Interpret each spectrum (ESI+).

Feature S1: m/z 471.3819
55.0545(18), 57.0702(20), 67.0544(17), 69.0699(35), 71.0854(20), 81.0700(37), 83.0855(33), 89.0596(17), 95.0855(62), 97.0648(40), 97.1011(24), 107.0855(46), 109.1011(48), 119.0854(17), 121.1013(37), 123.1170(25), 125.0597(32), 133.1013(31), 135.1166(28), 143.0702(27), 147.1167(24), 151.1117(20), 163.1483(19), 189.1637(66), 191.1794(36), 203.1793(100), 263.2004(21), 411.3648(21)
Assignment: Fragments: 203.1793 C15H23+, 189.1637 C14H21+, 95.0855 C7H11+. Composition C31H51O3+; not identified further. Class: Prenol lipids. It comes off at 7.8 min.

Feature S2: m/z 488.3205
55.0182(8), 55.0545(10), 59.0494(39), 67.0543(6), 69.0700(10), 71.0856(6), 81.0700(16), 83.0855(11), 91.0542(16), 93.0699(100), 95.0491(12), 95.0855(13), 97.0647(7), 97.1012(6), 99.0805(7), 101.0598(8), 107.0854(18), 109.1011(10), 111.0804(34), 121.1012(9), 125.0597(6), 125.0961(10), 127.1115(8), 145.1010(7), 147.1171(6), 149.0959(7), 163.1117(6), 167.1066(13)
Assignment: Fragments: 111.0804 C7H11O+, 107.0854 C8H11+, 93.0699 C7H9+, 91.0542 C7H7+, 81.0700 C6H9+, 59.0494 C3H7O+. Formula only (level 4): C25H42O8, [M+NH4]+. It comes off at 6.5 min.

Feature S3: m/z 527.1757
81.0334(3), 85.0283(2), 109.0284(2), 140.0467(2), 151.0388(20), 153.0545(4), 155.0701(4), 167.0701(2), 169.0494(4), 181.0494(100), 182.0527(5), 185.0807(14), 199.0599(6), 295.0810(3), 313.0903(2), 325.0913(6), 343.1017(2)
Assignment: Fragment formulas: 185.0807 C9H13O4+, 181.0494 C9H9O4+, 151.0388 C8H7O3+. Likely formula C24H30O13 ([M+H]+, ion C24H31O13+). It comes off at 3.1 min.

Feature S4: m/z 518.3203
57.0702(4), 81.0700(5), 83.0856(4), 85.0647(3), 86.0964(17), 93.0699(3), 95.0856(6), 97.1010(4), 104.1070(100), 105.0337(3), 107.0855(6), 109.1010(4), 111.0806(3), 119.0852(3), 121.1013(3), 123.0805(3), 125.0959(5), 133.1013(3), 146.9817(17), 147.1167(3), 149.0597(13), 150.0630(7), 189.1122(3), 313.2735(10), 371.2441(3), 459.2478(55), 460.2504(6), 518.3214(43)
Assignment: Assigned ions: 459.2478 C21H41NaO7P+, 146.9817 C2H5NaO4P+, 104.1070 C5H14NO+, 86.0964 C5H12N+. Likely formula C24H50NO7P ([M+Na]+, ion C24H50NNaO7P+). Class: Glycerophospholipids. It comes off at 6.5 min.

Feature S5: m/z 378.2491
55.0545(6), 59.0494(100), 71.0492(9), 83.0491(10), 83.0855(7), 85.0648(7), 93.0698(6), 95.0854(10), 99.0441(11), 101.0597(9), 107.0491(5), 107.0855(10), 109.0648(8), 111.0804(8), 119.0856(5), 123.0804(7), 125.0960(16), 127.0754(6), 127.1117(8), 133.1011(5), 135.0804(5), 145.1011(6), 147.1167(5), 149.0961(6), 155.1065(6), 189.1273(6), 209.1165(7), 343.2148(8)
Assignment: Fragment formulas: 107.0855 C8H11+, 99.0441 C5H7O2+, 59.0494 C3H7O+. Likely formula C18H32O7 ([M+NH4]+, ion C18H36NO7+). It comes off at 4.1 min.

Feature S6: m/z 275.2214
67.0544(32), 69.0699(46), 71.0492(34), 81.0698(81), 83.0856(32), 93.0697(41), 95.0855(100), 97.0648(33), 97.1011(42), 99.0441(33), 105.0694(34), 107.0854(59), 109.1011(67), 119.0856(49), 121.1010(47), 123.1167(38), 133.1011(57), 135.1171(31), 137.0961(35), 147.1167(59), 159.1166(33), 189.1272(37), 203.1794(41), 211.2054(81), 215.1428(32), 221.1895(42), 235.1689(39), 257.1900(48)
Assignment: Main product ions: 211.2054 C14H27O+, 109.1011 C8H13+, 95.0855 C7H11+, 81.0698 C6H9+. Likely formula C15H30O4 ([M+H]+, ion C15H31O4+). It comes off at 5.4 min.

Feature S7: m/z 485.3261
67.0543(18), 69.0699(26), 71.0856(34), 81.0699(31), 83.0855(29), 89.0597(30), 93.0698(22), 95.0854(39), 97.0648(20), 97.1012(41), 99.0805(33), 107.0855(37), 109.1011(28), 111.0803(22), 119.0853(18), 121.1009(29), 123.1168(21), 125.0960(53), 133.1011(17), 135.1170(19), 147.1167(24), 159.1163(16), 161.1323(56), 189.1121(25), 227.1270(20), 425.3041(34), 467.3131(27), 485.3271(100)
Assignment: Fragments: 161.1323 C12H17+, 107.0855 C8H11+, 97.1012 C7H13+, 95.0854 C7H11+. Composition C30H45O5+; not identified further. It comes off at 6.6 min.

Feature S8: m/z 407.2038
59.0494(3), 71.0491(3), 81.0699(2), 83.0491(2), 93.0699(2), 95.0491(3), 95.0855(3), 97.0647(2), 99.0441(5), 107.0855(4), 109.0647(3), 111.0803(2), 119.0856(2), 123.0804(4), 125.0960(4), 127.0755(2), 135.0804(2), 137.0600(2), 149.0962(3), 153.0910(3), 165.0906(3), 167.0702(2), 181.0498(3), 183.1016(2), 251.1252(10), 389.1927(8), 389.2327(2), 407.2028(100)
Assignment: Fragment formulas: 389.1927 C20H30NaO6+, 251.1252 C12H20NaO4+, 123.0804 C8H11O+, 99.0441 C5H7O2+. Likely formula C20H32O7 ([M+Na]+, ion C20H32NaO7+). It comes off at 4.2 min.

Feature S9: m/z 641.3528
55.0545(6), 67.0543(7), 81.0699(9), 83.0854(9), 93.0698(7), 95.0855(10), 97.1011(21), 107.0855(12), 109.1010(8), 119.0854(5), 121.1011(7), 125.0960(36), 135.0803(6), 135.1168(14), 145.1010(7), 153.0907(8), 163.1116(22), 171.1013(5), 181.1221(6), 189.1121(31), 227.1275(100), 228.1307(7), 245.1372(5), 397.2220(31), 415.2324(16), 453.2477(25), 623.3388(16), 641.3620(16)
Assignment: Fragment formulas: 453.2477 C24H37O8+, 397.2220 C21H33O7+, 227.1275 C12H19O4+, 189.1121 C9H17O4+, 163.1116 C11H15O+, 97.1011 C7H13+. Composition C33H53O12+; not identified further. It comes off at 6.2 min.

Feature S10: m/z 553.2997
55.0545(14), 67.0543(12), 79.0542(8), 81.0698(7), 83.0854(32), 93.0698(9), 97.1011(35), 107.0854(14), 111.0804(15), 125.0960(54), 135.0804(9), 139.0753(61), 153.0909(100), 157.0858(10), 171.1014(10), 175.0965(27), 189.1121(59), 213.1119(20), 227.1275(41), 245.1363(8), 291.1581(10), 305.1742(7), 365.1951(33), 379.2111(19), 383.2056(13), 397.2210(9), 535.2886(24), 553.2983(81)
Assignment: Best ion formula, uncertain: C29H45O10+. This ion alone may not settle the call. It comes off at 5.6 min.

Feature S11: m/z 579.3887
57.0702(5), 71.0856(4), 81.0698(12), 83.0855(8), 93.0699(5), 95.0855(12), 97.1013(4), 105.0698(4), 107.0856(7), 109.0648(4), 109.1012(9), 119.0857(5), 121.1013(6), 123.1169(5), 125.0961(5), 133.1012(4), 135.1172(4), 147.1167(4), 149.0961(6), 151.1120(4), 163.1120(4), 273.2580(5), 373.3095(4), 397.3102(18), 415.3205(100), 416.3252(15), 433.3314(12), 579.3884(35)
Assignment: Fragment formulas: 433.3314 C27H45O4+, 415.3205 C27H43O3+, 397.3102 C27H41O2+, 109.1012 C8H13+, 95.0855 C7H11+, 81.0698 C6H9+. Likely formula C33H54O8 ([M+H]+, ion C33H55O8+). It comes off at 7.8 min.

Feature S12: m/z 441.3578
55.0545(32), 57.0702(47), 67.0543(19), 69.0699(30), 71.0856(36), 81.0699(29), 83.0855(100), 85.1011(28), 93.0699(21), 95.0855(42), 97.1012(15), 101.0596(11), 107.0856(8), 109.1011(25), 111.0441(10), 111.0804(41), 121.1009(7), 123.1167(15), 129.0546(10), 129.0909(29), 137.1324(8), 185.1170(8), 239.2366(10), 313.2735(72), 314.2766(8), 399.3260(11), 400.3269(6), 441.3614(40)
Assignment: Best ion formula, uncertain: C26H49O5+. This ion alone may not settle the call. It comes off at 8.5 min.

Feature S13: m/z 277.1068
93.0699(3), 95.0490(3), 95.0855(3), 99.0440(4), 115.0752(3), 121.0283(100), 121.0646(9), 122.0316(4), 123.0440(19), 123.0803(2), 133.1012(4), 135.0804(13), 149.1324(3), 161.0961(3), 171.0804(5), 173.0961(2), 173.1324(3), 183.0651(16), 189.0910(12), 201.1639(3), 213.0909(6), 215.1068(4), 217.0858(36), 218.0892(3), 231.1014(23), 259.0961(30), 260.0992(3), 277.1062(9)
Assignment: Likely formula C15H16O5 ([M+H]+, ion C15H17O5+). It comes off at 3.7 min.

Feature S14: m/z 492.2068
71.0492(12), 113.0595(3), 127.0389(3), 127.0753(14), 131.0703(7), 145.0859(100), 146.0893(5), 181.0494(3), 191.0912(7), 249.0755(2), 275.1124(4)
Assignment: Likely formula C21H30O12 ([M+NH4]+, ion C21H34NO12+). It comes off at 3.5 min.

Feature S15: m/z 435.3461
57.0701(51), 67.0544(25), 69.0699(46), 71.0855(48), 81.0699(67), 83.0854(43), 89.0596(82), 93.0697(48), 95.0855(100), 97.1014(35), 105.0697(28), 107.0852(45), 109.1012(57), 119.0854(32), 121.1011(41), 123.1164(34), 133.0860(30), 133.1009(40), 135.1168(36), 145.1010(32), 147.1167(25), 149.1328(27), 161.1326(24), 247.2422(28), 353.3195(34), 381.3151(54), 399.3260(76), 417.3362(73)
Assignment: Fragment formulas: 417.3362 C27H45O3+, 399.3260 C27H43O2+, 109.1012 C8H13+, 95.0855 C7H11+, 81.0699 C6H9+, 57.0701 C4H9+. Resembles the [M+H-H2O]+ spectrum of cholestan-6-oxo-3,5-diol (LMST01010126) (CC(C)CCCC(C)C1CCC2C3CC(=O)C4(O)CC(O)CCC4(C)C3CCC12C, m/z 401.3414); the precursor differs by +H2O2. Ion formula C27H47O4+. The link is tentative. It comes off at 7.9 min.

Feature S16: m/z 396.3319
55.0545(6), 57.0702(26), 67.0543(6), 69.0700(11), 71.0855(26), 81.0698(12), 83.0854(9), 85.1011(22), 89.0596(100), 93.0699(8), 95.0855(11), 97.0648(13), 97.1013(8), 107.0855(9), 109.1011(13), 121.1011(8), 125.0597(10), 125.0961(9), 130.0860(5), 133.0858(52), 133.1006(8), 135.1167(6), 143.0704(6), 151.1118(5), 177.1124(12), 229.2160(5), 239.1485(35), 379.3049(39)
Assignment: Peaks explained: 133.0858 C6H13O3+, 89.0596 C4H9O2+. Likely formula C20H42O6 ([M+NH4]+, ion C20H46NO6+). It comes off at 6.5 min.
Possible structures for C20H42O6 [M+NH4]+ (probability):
- 2-[2-[2-[2-(2-decoxyethoxy)ethoxy]ethoxy]ethoxy]ethanol, CCCCCCCCCCOCCOCCOCCOCCOCCO, p=52%
- CCCCC(C)CCCCOCCOCCOCCOCCOCCO, p=6%
- CCCCCCC(C)CCOCCOCCOCCOCCOCCO, p=5%
- CC(C)CCCCCCCOCCOCCOCCOCCOCCO, p=4%
- CCCCCC(C)CCCOCCOCCOCCOCCOCCO, p=4%
- not listed, p=29%

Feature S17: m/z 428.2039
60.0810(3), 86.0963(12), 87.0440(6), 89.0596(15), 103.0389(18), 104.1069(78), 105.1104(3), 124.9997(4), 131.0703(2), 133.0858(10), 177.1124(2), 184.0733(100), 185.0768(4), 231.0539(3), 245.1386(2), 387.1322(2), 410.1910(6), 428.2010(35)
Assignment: Main product ions: 184.0733 C5H15NO4P+, 104.1069 C5H14NO+. Lipid LPC 9:1;O2 (C17H34NO9P, [M+H]+); chains and positions are not fixed. It comes off at 2.9 min.

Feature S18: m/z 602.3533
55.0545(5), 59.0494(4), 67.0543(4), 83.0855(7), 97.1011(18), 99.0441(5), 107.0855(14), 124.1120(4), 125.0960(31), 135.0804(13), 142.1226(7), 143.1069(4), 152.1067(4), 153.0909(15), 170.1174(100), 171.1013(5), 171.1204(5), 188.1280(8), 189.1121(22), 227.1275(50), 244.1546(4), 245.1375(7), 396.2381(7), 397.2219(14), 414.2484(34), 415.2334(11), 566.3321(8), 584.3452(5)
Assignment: Assigned ions: 414.2484 C21H36NO7+, 227.1275 C12H19O4+, 170.1174 C9H16NO2+. Best ion formula, uncertain: C30H52NO11+. It comes off at 5.4 min.

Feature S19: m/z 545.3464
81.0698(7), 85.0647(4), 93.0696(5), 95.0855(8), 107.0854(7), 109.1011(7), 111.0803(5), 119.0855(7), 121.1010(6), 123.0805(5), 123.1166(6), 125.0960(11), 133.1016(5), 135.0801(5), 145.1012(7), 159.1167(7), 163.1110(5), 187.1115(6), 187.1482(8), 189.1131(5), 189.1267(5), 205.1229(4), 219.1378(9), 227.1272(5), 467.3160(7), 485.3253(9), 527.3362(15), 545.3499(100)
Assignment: Assigned ions: 527.3362 C32H47O6+, 485.3253 C30H45O5+, 219.1378 C14H19O2+. Formula only (level 4): ion C32H49O7+; adduct uncertain. It comes off at 6.4 min.

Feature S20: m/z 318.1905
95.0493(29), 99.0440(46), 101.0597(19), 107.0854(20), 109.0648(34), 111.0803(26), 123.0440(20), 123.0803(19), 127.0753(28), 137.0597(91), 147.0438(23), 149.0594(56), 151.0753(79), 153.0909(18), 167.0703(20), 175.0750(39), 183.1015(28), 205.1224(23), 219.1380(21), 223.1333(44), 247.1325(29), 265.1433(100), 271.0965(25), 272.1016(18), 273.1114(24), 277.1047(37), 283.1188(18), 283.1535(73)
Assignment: Peaks explained: 265.1433 C15H21O4+, 137.0597 C8H9O2+. Likely formula C15H24O6 ([M+NH4]+, ion C15H28NO6+). It comes off at 2.6 min.

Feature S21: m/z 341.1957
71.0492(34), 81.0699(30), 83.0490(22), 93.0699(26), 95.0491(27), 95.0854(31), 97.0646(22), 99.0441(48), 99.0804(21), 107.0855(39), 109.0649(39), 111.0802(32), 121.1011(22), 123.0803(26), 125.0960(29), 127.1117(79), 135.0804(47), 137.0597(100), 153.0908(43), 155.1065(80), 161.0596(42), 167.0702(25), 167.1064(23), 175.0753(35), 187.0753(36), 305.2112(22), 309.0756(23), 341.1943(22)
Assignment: Peaks explained: 155.1065 C9H15O2+, 137.0597 C8H9O2+, 127.1117 C8H15O+, 99.0441 C5H7O2+. Composition C18H29O6+; not identified further. It comes off at 4.3 min.

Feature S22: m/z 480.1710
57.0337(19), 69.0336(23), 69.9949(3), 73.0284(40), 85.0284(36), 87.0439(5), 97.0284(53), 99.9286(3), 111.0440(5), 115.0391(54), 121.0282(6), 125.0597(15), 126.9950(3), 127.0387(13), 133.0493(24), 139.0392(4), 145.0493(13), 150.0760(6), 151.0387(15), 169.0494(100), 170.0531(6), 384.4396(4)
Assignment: Likely formula C19H26O13 ([M+NH4]+, ion C19H30NO13+). It comes off at 0.6 min.

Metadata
Source given for the study: built environment
Mass spectrometer: Q Exactive
Preparation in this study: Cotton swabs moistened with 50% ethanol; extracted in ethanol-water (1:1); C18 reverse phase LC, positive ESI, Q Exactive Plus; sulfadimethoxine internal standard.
Material: plastic surface swab
Setting: office building
Surface location: elevator_callButton
Extract: 50% ethanol
Method: C18 positive ESI Q Exactive Plus
Title: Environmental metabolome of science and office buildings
Keywords: built environment
